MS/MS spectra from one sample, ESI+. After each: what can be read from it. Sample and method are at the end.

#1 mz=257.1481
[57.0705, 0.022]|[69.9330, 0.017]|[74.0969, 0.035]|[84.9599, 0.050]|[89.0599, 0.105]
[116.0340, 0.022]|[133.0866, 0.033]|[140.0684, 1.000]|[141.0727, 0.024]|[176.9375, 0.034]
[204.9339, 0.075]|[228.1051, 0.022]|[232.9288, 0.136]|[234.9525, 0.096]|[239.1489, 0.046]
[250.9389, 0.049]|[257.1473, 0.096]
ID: The ion is C10H22N2NaO4+. tR 0.2 min.
Peak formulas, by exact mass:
- 89.0599 C4H9O2+
- 140.0684 C5H11NNaO2+
- 257.1473 C10H22N2NaO4+ precursor

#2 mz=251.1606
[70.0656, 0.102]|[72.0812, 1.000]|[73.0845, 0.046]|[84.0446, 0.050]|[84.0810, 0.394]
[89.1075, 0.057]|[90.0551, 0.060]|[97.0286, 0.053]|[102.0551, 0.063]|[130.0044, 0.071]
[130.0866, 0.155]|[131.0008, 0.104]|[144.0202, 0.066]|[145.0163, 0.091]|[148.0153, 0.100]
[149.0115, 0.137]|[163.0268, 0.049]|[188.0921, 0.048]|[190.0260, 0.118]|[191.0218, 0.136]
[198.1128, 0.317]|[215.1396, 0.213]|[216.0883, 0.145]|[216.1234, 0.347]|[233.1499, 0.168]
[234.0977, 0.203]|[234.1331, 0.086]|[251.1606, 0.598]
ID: C10H23N2O5+; most likely C10H22N2O5 as [M+H]+. No structure assigned. Likely class: Organooxygen compounds. tR 0.2 min.
Peak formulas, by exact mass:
- 70.0656 C4H8N+
- 72.0812 C4H10N+
- 84.0446 C4H6NO+
- 84.0810 C5H10N+
- 89.1075 C4H13N2+
- 90.0551 C3H8NO2+
- 97.0286 C5H5O2+
- 102.0551 C4H8NO2+
- 130.0866 C6H12NO2+
- 188.0921 C8H14NO4+
- 198.1128 C10H16NO3+
- 215.1396 C10H19N2O3+
- 216.1234 C10H18NO4+
- 233.1499 C10H21N2O4+
- 234.1331 C10H20NO5+
- 251.1606 C10H23N2O5+ precursor

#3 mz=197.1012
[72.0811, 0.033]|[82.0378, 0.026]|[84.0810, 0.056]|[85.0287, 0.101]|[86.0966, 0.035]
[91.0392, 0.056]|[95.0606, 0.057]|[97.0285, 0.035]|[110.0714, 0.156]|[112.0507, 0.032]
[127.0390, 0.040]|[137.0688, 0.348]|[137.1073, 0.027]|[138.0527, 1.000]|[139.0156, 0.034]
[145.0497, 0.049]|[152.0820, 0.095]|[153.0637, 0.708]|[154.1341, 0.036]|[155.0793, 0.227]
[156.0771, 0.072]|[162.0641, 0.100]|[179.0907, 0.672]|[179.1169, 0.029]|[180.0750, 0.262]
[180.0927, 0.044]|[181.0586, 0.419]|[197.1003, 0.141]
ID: Tentative: Arginine (C6H14N4O2, [M+Na]+), N=C(N)NCCCC(N)C(=O)O, or a close isomer. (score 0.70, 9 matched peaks). tR 0.3 min.
Peak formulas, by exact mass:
- 110.0714 C5H8N3+
- 137.0688 C5H10N2NaO+
- 138.0527 C5H9NNaO2+
- 155.0793 C5H12N2NaO2+
- 156.0771 C6H10N3O2+
- 179.0907 C6H12N4NaO+
- 180.0750 C6H11N3NaO2+
- 197.1003 C6H14N4NaO2+ precursor

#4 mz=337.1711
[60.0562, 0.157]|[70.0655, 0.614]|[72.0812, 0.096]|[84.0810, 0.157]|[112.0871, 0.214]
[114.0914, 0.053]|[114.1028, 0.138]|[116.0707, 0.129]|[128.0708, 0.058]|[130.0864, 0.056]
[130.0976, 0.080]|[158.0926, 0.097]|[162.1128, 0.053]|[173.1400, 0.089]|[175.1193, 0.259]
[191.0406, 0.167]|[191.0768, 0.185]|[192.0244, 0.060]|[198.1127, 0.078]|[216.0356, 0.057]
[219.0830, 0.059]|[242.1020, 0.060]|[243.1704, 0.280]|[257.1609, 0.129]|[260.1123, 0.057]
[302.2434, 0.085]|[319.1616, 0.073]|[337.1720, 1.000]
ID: C12H25N4O7+; most likely C12H24N4O7 as [M+H]+. No structure assigned. tR 0.3 min.
Peak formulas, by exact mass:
- 70.0655 C4H8N+
- 72.0812 C4H10N+
- 84.0810 C5H10N+
- 112.0871 C5H10N3+
- 114.1028 C5H12N3+
- 116.0707 C5H10NO2+
- 128.0708 C6H10NO2+
- 130.0864 C6H12NO2+
- 130.0976 C5H12N3O+
- 158.0926 C6H12N3O2+
- 162.1128 C7H16NO3+
- 173.1400 C7H17N4O+
- 175.1193 C6H15N4O2+
- 191.0406 C4H7N4O5+
- 191.0768 C5H11N4O4+
- 192.0244 C4H6N3O6+
- 198.1127 C10H16NO3+
- 242.1020 C11H16NO5+
- 257.1609 C11H21N4O3+
- 260.1123 C11H18NO6+
- 319.1616 C12H23N4O6+
- 337.1720 C12H25N4O7+ precursor
Chance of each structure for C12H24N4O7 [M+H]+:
- 22% N2-Fructopyranosylarginine, N=C(N)NCCCC(NCC1(O)OCC(O)C(O)C1O)C(=O)O
- 9% NC(N)=NCCCC(NCC(=O)C(O)C(O)C(O)CO)C(=O)O
- 5% NC(N)=NCCCC(NC1C(O)OC(CO)C(O)C1O)C(=O)O
- 64% none of these

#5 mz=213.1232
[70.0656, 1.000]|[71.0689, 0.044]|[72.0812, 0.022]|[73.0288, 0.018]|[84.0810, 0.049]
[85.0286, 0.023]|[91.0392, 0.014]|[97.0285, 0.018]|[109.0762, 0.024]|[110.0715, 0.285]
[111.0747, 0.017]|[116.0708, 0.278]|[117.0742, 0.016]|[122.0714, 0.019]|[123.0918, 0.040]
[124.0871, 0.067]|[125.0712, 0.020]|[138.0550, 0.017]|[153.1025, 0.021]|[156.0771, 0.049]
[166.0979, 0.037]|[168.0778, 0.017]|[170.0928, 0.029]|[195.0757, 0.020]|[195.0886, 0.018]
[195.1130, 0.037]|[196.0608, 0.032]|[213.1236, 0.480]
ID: C10H17N2O3+; most likely C10H16N2O3 as [M+H]+. No structure assigned. tR 0.3 min.
Peak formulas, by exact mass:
- 70.0656 C4H8N+
- 84.0810 C5H10N+
- 116.0708 C5H10NO2+
- 123.0918 C7H11N2+
- 213.1236 C10H17N2O3+ precursor
Chance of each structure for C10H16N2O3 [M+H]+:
- 41% Pro-Pro, O=C(O)C1CCCN1C(=O)C1CCCN1
- 59% none of these

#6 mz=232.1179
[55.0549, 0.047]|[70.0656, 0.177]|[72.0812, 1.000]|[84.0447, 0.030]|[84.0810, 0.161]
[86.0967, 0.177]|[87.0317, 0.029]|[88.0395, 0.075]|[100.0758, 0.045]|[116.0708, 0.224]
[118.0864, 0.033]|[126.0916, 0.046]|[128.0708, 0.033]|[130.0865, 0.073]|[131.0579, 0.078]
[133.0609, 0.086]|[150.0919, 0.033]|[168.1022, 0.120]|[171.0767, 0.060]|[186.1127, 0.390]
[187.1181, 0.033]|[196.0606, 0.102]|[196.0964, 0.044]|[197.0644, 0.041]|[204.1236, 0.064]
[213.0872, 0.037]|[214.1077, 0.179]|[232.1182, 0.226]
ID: The ion is C10H18NO5+. tR 0.3 min.
Peak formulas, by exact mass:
- 55.0549 C4H7+
- 70.0656 C4H8N+
- 72.0812 C4H10N+
- 84.0810 C5H10N+
- 86.0967 C5H12N+
- 88.0395 C3H6NO2+
- 100.0758 C5H10NO+
- 116.0708 C5H10NO2+
- 126.0916 C7H12NO+
- 130.0865 C6H12NO2+
- 168.1022 C9H14NO2+
- 186.1127 C9H16NO3+
- 196.0964 C10H14NO3+
- 204.1236 C9H18NO4+
- 214.1077 C10H16NO4+
- 232.1182 C10H18NO5+ precursor

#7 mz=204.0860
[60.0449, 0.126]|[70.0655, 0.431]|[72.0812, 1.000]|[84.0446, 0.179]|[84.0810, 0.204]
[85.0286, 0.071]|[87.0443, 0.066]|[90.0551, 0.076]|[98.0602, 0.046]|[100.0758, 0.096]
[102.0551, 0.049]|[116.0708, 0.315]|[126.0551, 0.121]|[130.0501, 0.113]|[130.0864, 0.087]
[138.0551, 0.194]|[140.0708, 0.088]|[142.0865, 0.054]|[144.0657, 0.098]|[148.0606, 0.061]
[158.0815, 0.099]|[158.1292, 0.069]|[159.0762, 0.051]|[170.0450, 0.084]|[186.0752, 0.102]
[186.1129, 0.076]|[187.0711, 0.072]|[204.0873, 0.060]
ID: The ion is C8H14NO5+. Likely class: Carboxylic acids and derivatives. tR 0.3 min.
Peak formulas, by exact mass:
- 60.0449 C2H6NO+
- 70.0655 C4H8N+
- 72.0812 C4H10N+
- 84.0446 C4H6NO+
- 84.0810 C5H10N+
- 85.0286 C4H5O2+
- 87.0443 C4H7O2+
- 90.0551 C3H8NO2+
- 98.0602 C5H8NO+
- 100.0758 C5H10NO+
- 102.0551 C4H8NO2+
- 116.0708 C5H10NO2+
- 126.0551 C6H8NO2+
- 130.0501 C5H8NO3+
- 130.0864 C6H12NO2+
- 138.0551 C7H8NO2+
- 140.0708 C7H10NO2+
- 142.0865 C7H12NO2+
- 144.0657 C6H10NO3+
- 148.0606 C5H10NO4+
- 158.0815 C7H12NO3+
- 170.0450 C7H8NO4+
- 186.0752 C8H12NO4+
- 204.0873 C8H14NO5+ precursor

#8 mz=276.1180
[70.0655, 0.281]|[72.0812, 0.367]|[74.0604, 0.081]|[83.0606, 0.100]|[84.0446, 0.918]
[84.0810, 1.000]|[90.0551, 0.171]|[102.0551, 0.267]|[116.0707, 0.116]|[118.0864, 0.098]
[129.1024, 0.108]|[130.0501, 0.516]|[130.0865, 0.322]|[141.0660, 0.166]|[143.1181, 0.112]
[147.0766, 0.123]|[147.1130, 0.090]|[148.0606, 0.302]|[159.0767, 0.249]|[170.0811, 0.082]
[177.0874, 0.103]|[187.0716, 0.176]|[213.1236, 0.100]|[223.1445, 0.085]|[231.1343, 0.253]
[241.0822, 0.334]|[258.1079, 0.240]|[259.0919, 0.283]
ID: The ion is C10H18N3O6+. Likely class: Carboxylic acids and derivatives. tR 0.3 min.
Peak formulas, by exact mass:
- 70.0655 C4H8N+
- 72.0812 C4H10N+
- 74.0604 C3H8NO+
- 83.0606 C4H7N2+
- 84.0446 C4H6NO+
- 84.0810 C5H10N+
- 90.0551 C3H8NO2+
- 102.0551 C4H8NO2+
- 116.0707 C5H10NO2+
- 118.0864 C5H12NO2+
- 129.1024 C6H13N2O+
- 130.0501 C5H8NO3+
- 130.0865 C6H12NO2+
- 141.0660 C6H9N2O2+
- 143.1181 C7H15N2O+
- 147.0766 C5H11N2O3+
- 147.1130 C6H15N2O2+
- 148.0606 C5H10NO4+
- 159.0767 C6H11N2O3+
- 170.0811 C8H12NO3+
- 177.0874 C6H13N2O4+
- 187.0716 C7H11N2O4+
- 241.0822 C10H13N2O5+
- 258.1079 C10H16N3O5+
- 259.0919 C10H15N2O6+

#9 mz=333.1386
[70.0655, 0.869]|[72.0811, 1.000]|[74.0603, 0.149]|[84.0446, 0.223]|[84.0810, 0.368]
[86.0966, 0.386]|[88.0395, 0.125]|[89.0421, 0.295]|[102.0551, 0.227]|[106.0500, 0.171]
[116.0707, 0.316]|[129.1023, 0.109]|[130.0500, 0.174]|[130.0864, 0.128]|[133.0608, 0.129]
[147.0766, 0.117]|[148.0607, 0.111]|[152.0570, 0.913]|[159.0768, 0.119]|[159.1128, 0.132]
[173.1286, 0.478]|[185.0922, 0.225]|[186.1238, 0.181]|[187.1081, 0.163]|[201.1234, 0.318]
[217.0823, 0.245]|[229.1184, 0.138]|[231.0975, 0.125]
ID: C12H21N4O7+; most likely C12H20N4O7 as [M+H]+. No structure assigned. tR 0.4 min.
Peak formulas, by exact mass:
- 70.0655 C4H8N+
- 72.0811 C4H10N+
- 74.0603 C3H8NO+
- 84.0446 C4H6NO+
- 84.0810 C5H10N+
- 86.0966 C5H12N+
- 88.0395 C3H6NO2+
- 102.0551 C4H8NO2+
- 106.0500 C3H8NO3+
- 116.0707 C5H10NO2+
- 129.1023 C6H13N2O+
- 130.0500 C5H8NO3+
- 130.0864 C6H12NO2+
- 133.0608 C4H9N2O3+
- 147.0766 C5H11N2O3+
- 148.0607 C5H10NO4+
- 159.0768 C6H11N2O3+
- 159.1128 C7H15N2O2+
- 173.1286 C8H17N2O2+
- 185.0922 C8H13N2O3+
- 186.1238 C8H16N3O2+
- 187.1081 C8H15N2O3+
- 201.1234 C9H17N2O3+
- 217.0823 C8H13N2O5+
- 229.1184 C10H17N2O4+
- 231.0975 C9H15N2O5+

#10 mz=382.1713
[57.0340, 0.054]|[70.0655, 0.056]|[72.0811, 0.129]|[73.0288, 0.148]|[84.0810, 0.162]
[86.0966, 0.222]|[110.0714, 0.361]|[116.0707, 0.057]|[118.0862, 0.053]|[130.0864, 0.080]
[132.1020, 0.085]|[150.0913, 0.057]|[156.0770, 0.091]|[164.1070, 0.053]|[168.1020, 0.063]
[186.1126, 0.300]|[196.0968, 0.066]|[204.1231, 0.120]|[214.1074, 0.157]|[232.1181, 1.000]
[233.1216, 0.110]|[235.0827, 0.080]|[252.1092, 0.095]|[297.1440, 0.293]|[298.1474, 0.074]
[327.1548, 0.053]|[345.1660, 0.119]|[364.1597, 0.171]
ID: C15H28NO10+; most likely C15H27NO10 as [M+H]+. No structure assigned. tR 0.4 min.
Peak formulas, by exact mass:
- 57.0340 C3H5O+
- 70.0655 C4H8N+
- 72.0811 C4H10N+
- 73.0288 C3H5O2+
- 84.0810 C5H10N+
- 86.0966 C5H12N+
- 116.0707 C5H10NO2+
- 118.0862 C5H12NO2+
- 130.0864 C6H12NO2+
- 132.1020 C6H14NO2+
- 150.0913 C9H12NO+
- 164.1070 C10H14NO+
- 168.1020 C9H14NO2+
- 186.1126 C9H16NO3+
- 196.0968 C10H14NO3+
- 204.1231 C9H18NO4+
- 214.1074 C10H16NO4+
- 232.1181 C10H18NO5+
- 235.0827 C9H15O7+
- 252.1092 C9H18NO7+
- 364.1597 C15H26NO9+

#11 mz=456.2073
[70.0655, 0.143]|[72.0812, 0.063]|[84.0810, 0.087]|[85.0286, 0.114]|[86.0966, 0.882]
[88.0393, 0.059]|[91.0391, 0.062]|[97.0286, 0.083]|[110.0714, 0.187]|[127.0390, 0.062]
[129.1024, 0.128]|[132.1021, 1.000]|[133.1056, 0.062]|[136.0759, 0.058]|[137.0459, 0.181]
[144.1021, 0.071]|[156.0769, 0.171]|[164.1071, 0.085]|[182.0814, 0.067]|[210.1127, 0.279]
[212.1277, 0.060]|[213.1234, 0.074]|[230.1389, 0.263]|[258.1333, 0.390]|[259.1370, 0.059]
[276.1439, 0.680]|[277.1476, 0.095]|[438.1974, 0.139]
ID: C18H34NO12+; most likely C18H33NO12 as [M+H]+. No structure assigned. tR 0.4 min.
Peak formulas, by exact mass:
- 70.0655 C4H8N+
- 72.0812 C4H10N+
- 84.0810 C5H10N+
- 85.0286 C4H5O2+
- 86.0966 C5H12N+
- 88.0393 C3H6NO2+
- 91.0391 C3H7O3+
- 97.0286 C5H5O2+
- 127.0390 C6H7O3+
- 132.1021 C6H14NO2+
- 136.0759 C8H10NO+
- 144.1021 C7H14NO2+
- 164.1071 C10H14NO+
- 182.0814 C9H12NO3+
- 210.1127 C11H16NO3+
- 212.1277 C11H18NO3+
- 230.1389 C11H20NO4+
- 258.1333 C12H20NO5+
- 276.1439 C12H22NO6+
- 438.1974 C18H32NO11+
Chance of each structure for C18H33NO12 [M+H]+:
- 10% CC(C)CC(NCC1(O)OC(CO)C(OC2OC(CO)C(O)C(O)C2O)C1O)C(=O)O
- 8% CC(C)CC(NCC1(O)OCC(O)C(OC2OC(CO)C(O)C(O)C2O)C1O)C(=O)O
- 82% none of these

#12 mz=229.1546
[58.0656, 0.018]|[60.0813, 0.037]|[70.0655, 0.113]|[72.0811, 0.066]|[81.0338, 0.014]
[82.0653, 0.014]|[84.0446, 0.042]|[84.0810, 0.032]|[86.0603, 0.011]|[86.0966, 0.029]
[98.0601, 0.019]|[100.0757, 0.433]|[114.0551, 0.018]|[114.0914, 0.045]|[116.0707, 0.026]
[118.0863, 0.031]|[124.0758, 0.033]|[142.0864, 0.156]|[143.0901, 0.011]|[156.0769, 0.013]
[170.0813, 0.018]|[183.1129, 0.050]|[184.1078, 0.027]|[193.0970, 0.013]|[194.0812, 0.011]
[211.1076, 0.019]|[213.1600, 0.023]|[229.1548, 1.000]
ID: The ion is C11H21N2O3+. tR 0.4 min.
Peak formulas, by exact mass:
- 58.0656 C3H8N+
- 60.0813 C3H10N+
- 70.0655 C4H8N+
- 72.0811 C4H10N+
- 84.0446 C4H6NO+
- 84.0810 C5H10N+
- 86.0966 C5H12N+
- 98.0601 C5H8NO+
- 100.0757 C5H10NO+
- 114.0551 C5H8NO2+
- 114.0914 C6H12NO+
- 116.0707 C5H10NO2+
- 118.0863 C5H12NO2+
- 124.0758 C7H10NO+
- 142.0864 C7H12NO2+
- 170.0813 C8H12NO3+
- 183.1129 C9H15N2O2+
- 229.1548 C11H21N2O3+ precursor

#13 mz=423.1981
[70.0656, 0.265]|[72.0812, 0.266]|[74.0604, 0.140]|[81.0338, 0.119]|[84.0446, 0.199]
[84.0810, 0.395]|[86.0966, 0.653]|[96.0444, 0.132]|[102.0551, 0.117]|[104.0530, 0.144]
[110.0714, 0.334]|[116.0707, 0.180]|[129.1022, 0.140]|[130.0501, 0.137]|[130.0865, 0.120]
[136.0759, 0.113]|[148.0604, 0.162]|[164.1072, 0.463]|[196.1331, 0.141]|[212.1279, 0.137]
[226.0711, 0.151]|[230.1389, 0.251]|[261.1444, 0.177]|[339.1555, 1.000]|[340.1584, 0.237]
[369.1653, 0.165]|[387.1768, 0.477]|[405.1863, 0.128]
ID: C17H31N2O10+; most likely C17H30N2O10 as [M+H]+. No structure assigned. Likely class: Carboxylic acids and derivatives. tR 0.5 min.
Peak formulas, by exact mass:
- 70.0656 C4H8N+
- 72.0812 C4H10N+
- 74.0604 C3H8NO+
- 81.0338 C5H5O+
- 84.0446 C4H6NO+
- 84.0810 C5H10N+
- 86.0966 C5H12N+
- 96.0444 C5H6NO+
- 102.0551 C4H8NO2+
- 116.0707 C5H10NO2+
- 129.1022 C6H13N2O+
- 130.0501 C5H8NO3+
- 130.0865 C6H12NO2+
- 136.0759 C8H10NO+
- 148.0604 C5H10NO4+
- 164.1072 C10H14NO+
- 196.1331 C11H18NO2+
- 212.1279 C11H18NO3+
- 226.0711 C10H12NO5+
- 230.1389 C11H20NO4+
- 261.1444 C11H21N2O5+
- 339.1555 C16H23N2O6+
- 369.1653 C17H25N2O7+
- 387.1768 C17H27N2O8+
- 405.1863 C17H29N2O9+
Chance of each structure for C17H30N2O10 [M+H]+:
- 14% N-Fructosyl isoleucylglutamate, CCC(C)C(NCC1(O)OCC(O)C(O)C1O)C(=O)NC(CCC(=O)O)C(=O)O
- 10% CC(C)CC(NCC(=O)C(O)C(O)C(O)CO)C(=O)NC(CCC(=O)O)C(=O)O (in silico)
- 76% none of these

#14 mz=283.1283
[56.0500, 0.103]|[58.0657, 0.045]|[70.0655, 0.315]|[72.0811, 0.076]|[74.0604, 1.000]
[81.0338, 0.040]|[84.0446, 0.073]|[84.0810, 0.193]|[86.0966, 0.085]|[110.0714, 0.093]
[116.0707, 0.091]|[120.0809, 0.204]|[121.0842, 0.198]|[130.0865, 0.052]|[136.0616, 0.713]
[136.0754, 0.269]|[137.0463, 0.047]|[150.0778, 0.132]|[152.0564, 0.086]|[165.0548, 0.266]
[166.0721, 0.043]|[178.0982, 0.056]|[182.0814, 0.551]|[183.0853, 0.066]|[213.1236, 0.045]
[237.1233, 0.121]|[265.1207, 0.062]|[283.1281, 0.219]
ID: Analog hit: H-Thr-Phe-OH | CC(O)C(N)C(=O)NC(Cc1ccccc1)C(=O)O | [M+H]+ | delta +15.9949 | +O. Likely C13H18N2O5, observed as [M+H]+. Treat the relationship as a lead only. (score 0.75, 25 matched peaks). tR 0.5 min.
Peak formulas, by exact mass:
- 56.0500 C3H6N+
- 58.0657 C3H8N+
- 70.0655 C4H8N+
- 72.0811 C4H10N+
- 74.0604 C3H8NO+
- 84.0446 C4H6NO+
- 84.0810 C5H10N+
- 86.0966 C5H12N+
- 116.0707 C5H10NO2+
- 120.0809 C8H10N+
- 130.0865 C6H12NO2+
- 136.0754 C8H10NO+
- 165.0548 C9H9O3+
- 182.0814 C9H12NO3+
- 237.1233 C12H17N2O3+
- 283.1281 C13H19N2O5+ precursor

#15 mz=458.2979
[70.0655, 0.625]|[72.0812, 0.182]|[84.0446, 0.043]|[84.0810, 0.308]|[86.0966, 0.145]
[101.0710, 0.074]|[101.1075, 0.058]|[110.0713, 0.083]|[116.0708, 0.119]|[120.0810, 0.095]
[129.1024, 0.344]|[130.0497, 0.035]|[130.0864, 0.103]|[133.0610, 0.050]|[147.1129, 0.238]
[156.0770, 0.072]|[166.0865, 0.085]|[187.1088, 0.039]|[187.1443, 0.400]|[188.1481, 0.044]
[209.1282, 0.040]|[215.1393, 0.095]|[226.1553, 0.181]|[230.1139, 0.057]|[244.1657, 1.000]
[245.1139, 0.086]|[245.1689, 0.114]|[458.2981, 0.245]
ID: The ion is C21H40N5O6+. Likely class: Polypeptides. tR 0.5 min.
Peak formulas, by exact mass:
- 70.0655 C4H8N+
- 72.0812 C4H10N+
- 84.0446 C4H6NO+
- 84.0810 C5H10N+
- 86.0966 C5H12N+
- 101.0710 C4H9N2O+
- 101.1075 C5H13N2+
- 110.0713 C5H8N3+
- 116.0708 C5H10NO2+
- 120.0810 C8H10N+
- 129.1024 C6H13N2O+
- 130.0864 C6H12NO2+
- 133.0610 C4H9N2O3+
- 147.1129 C6H15N2O2+
- 156.0770 C6H10N3O2+
- 166.0865 C9H12NO2+
- 187.1443 C9H19N2O2+
- 209.1282 C11H17N2O2+
- 215.1393 C10H19N2O3+
- 226.1553 C11H20N3O2+
- 230.1139 C9H16N3O4+
- 244.1657 C11H22N3O3+
- 245.1139 C10H17N2O5+
- 458.2981 C21H40N5O6+ precursor

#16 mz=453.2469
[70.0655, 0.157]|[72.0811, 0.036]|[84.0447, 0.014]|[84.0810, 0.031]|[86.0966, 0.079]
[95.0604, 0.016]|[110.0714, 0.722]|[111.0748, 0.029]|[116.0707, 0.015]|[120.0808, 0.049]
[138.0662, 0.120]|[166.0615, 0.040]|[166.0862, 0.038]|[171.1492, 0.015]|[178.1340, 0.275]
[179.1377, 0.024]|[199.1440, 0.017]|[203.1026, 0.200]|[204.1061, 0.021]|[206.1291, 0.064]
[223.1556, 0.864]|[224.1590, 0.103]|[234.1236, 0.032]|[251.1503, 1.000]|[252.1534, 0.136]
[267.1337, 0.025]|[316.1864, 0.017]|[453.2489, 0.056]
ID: C20H33N6O6+; most likely C20H32N6O6 as [M+H]+. No structure assigned. Likely class: Polypeptides. tR 0.5 min.
Peak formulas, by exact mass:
- 70.0655 C4H8N+
- 86.0966 C5H12N+
- 110.0714 C5H8N3+
- 120.0808 C8H10N+
- 138.0662 C6H8N3O+
- 178.1340 C10H16N3+
- 203.1026 C8H15N2O4+
- 206.1291 C11H16N3O+
- 223.1556 C11H19N4O+
- 453.2489 C20H33N6O6+ precursor

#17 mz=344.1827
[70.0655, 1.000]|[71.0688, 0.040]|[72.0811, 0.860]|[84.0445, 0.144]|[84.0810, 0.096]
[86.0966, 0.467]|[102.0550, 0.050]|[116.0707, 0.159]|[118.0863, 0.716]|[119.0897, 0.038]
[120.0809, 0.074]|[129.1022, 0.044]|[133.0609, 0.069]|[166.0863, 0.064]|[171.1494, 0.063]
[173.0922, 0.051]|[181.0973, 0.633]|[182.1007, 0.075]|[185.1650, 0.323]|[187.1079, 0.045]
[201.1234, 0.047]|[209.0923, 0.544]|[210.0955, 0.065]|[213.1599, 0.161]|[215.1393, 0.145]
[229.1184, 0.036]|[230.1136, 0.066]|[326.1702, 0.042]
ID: C15H26N3O6+; most likely C15H25N3O6 as [M+H]+. No structure assigned. tR 0.6 min.
Peak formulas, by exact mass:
- 70.0655 C4H8N+
- 72.0811 C4H10N+
- 84.0445 C4H6NO+
- 84.0810 C5H10N+
- 86.0966 C5H12N+
- 102.0550 C4H8NO2+
- 116.0707 C5H10NO2+
- 118.0863 C5H12NO2+
- 120.0809 C8H10N+
- 129.1022 C6H13N2O+
- 133.0609 C4H9N2O3+
- 166.0863 C9H12NO2+
- 171.1494 C9H19N2O+
- 173.0922 C7H13N2O3+
- 181.0973 C9H13N2O2+
- 185.1650 C10H21N2O+
- 187.1079 C8H15N2O3+
- 201.1234 C9H17N2O3+
- 209.0923 C10H13N2O3+
- 213.1599 C11H21N2O2+
- 215.1393 C10H19N2O3+
- 230.1136 C9H16N3O4+
- 326.1702 C15H24N3O5+
Chance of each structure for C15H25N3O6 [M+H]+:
- 25% Glu-Pro-Val, CC(C)C(NC(=O)C1CCCN1C(=O)C(N)CCC(=O)O)C(=O)O
- 12% Glu-Val-Pro, CC(C)C(NC(=O)C(N)CCC(=O)O)C(=O)N1CCCC1C(=O)O
- 63% none of these

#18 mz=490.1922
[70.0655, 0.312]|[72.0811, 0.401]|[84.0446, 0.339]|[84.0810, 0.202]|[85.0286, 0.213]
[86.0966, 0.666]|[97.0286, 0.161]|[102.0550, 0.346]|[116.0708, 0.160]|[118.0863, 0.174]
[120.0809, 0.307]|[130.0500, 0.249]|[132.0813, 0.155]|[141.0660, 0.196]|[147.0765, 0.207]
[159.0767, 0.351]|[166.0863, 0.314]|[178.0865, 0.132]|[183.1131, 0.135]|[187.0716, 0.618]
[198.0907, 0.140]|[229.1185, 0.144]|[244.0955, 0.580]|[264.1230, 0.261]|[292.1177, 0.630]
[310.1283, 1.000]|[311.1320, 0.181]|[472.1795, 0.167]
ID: C21H32NO12+; most likely C21H31NO12 as [M+H]+. No structure assigned. tR 0.6 min.
Peak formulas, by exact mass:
- 70.0655 C4H8N+
- 72.0811 C4H10N+
- 84.0446 C4H6NO+
- 84.0810 C5H10N+
- 85.0286 C4H5O2+
- 86.0966 C5H12N+
- 97.0286 C5H5O2+
- 102.0550 C4H8NO2+
- 116.0708 C5H10NO2+
- 118.0863 C5H12NO2+
- 120.0809 C8H10N+
- 130.0500 C5H8NO3+
- 132.0813 C9H10N+
- 166.0863 C9H12NO2+
- 178.0865 C10H12NO2+
- 198.0907 C13H12NO+
- 244.0955 C11H16O6+•
- 264.1230 C14H18NO4+
- 292.1177 C15H18NO5+
- 310.1283 C15H20NO6+
- 472.1795 C21H30NO11+
Chance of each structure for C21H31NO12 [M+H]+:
- 16% O=C(O)C(Cc1ccccc1)NCC1(O)OCC(O)C(OC2OC(CO)C(O)C(O)C2O)C1O
- 4% O=C(O)C(Cc1ccccc1)NCC1(O)OC(CO)C(OC2OC(CO)C(O)C(O)C2O)C1O (in silico)
- 80% none of these

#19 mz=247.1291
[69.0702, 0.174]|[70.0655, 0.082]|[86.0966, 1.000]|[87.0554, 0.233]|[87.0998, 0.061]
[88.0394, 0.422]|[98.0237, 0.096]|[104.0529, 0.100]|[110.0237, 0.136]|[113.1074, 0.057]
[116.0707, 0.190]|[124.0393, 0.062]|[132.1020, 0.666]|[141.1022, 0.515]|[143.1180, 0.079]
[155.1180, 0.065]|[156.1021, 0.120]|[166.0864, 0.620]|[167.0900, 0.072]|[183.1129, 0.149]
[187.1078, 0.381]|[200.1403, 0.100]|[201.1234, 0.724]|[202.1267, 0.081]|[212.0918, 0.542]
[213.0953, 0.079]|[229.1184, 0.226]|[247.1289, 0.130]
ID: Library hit: aspartylleucine; C10H18N2O5; [M+H]+; C(C(C)C)C(NC(=O)C(N)CC(=O)O)C(=O)O. Regioisomers cannot be ruled out by MS2. tR 0.6 min.
Peak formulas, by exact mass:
- 69.0702 C5H9+
- 70.0655 C4H8N+
- 86.0966 C5H12N+
- 87.0554 C3H7N2O+
- 88.0394 C3H6NO2+
- 98.0237 C4H4NO2+
- 110.0237 C5H4NO2+
- 113.1074 C6H13N2+
- 116.0707 C5H10NO2+
- 124.0393 C6H6NO2+
- 132.1020 C6H14NO2+
- 141.1022 C7H13N2O+
- 143.1180 C7H15N2O+
- 155.1180 C8H15N2O+
- 156.1021 C8H14NO2+
- 166.0864 C9H12NO2+
- 183.1129 C9H15N2O2+
- 187.1078 C8H15N2O3+
- 201.1234 C9H17N2O3+
- 212.0918 C10H14NO4+
- 229.1184 C10H17N2O4+
- 247.1289 C10H19N2O5+ precursor

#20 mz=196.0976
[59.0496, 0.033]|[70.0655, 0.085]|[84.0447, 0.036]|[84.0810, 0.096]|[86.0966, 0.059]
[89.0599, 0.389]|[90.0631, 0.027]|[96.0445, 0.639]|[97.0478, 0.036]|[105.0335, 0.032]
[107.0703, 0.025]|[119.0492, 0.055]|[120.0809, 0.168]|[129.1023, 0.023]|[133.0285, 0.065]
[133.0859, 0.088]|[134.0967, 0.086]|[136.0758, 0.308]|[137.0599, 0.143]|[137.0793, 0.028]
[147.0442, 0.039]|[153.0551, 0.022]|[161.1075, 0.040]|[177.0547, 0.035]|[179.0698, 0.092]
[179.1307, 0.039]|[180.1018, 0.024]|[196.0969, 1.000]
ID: The ion is C10H14NO3+. tR 0.6 min.
Peak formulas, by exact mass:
- 59.0496 C3H7O+
- 70.0655 C4H8N+
- 84.0447 C4H6NO+
- 84.0810 C5H10N+
- 89.0599 C4H9O2+
- 96.0445 C5H6NO+
- 105.0335 C7H5O+
- 119.0492 C8H7O+
- 120.0809 C8H10N+
- 133.0285 C8H5O2+
- 134.0967 C9H12N+
- 136.0758 C8H10NO+
- 137.0599 C8H9O2+
- 147.0442 C9H7O2+
- 179.0698 C10H11O3+
- 196.0969 C10H14NO3+ precursor

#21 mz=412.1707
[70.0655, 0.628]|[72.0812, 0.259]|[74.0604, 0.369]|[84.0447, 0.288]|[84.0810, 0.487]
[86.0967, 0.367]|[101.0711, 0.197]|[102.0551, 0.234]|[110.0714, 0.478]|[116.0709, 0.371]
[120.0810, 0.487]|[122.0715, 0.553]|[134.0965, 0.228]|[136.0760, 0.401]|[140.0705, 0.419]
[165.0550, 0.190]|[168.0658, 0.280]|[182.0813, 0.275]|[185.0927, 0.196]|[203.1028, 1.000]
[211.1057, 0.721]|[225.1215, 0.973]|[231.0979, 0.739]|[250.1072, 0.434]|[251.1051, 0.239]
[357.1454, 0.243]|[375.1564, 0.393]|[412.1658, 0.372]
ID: C18H26N3O8+; most likely C18H25N3O8 as [M+H]+. No structure assigned. tR 0.7 min.
Peak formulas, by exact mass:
- 70.0655 C4H8N+
- 72.0812 C4H10N+
- 74.0604 C3H8NO+
- 84.0447 C4H6NO+
- 84.0810 C5H10N+
- 86.0967 C5H12N+
- 101.0711 C4H9N2O+
- 102.0551 C4H8NO2+
- 110.0714 C5H8N3+
- 116.0709 C5H10NO2+
- 120.0810 C8H10N+
- 122.0715 C6H8N3+
- 134.0965 C9H12N+
- 136.0760 C8H10NO+
- 140.0705 C7H10NO2+
- 165.0550 C9H9O3+
- 168.0658 C8H10NO3+
- 182.0813 C9H12NO3+
- 185.0927 C8H13N2O3+
- 203.1028 C8H15N2O4+
- 231.0979 C9H15N2O5+
- 250.1072 C13H16NO4+
- 251.1051 C15H13N3O+•
Chance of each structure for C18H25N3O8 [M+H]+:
- 44% Thr-Glu-Tyr, CC(O)C(N)C(=O)NC(CCC(=O)O)C(=O)NC(Cc1ccc(O)cc1)C(=O)O
- 56% none of these

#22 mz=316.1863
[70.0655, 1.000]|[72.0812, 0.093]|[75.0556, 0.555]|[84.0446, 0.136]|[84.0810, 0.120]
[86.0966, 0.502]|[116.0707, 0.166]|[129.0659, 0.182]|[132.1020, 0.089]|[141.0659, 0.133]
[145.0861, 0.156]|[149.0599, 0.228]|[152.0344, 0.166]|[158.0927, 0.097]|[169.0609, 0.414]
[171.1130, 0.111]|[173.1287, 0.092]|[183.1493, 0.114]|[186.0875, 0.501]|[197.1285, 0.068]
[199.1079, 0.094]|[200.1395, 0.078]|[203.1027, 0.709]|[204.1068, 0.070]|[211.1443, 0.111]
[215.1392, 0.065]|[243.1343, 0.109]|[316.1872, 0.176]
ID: C14H26N3O5+; most likely C14H25N3O5 as [M+H]+. No structure assigned. tR 0.7 min.
Peak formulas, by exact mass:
- 70.0655 C4H8N+
- 72.0812 C4H10N+
- 75.0556 C2H7N2O+
- 84.0446 C4H6NO+
- 84.0810 C5H10N+
- 86.0966 C5H12N+
- 116.0707 C5H10NO2+
- 129.0659 C5H9N2O2+
- 132.1020 C6H14NO2+
- 141.0659 C6H9N2O2+
- 145.0861 C7H13O3+
- 149.0599 C9H9O2+
- 152.0344 C7H6NO3+
- 158.0927 C6H12N3O2+
- 169.0609 C7H9N2O3+
- 171.1130 C8H15N2O2+
- 173.1287 C8H17N2O2+
- 183.1493 C10H19N2O+
- 186.0875 C7H12N3O3+
- 197.1285 C10H17N2O2+
- 199.1079 C9H15N2O3+
- 200.1395 C9H18N3O2+
- 203.1027 C8H15N2O4+
- 211.1443 C11H19N2O2+
- 215.1392 C10H19N2O3+
- 243.1343 C11H19N2O4+
- 316.1872 C14H26N3O5+ precursor

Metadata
Organism: Mus musculus
Acquired on: QExactive
Preparation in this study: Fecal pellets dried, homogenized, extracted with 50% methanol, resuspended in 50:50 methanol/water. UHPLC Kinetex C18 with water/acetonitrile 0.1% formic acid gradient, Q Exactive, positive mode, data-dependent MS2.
Sample metadata: time: 2 weeks; material: feces; strain: DBA/2J
Study: Mouse Paroxetine administration
Accession: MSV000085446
